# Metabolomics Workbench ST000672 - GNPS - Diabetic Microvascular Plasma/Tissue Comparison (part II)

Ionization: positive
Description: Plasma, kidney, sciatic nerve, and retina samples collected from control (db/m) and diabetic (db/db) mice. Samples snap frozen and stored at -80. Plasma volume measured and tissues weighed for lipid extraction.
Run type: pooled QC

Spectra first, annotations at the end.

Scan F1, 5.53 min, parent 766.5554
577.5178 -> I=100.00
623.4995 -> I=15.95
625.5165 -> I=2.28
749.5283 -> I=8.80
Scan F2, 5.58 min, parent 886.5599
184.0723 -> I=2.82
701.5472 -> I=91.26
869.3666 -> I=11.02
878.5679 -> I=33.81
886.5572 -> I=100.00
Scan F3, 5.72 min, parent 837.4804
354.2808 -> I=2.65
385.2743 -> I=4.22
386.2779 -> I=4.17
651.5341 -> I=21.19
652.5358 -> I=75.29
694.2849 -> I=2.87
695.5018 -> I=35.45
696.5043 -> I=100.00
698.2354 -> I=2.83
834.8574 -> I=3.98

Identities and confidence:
F1 (766.5554): phosphatidylglycerol (or its isomer BMP); PG 34:1; C40H77O10P; [M+NH4]+.
Assigned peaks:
  577.5178 C37H69O4+
  623.4995 C34H72O7P+
  749.5283 C40H78O10P+
F2 (886.5599): [M+H]+ of PS 44:9, C50H80NO10P (rule-based lipid annotation). Sum composition; the individual chains are not resolved.
F3 (837.4804): No confident match or formula.
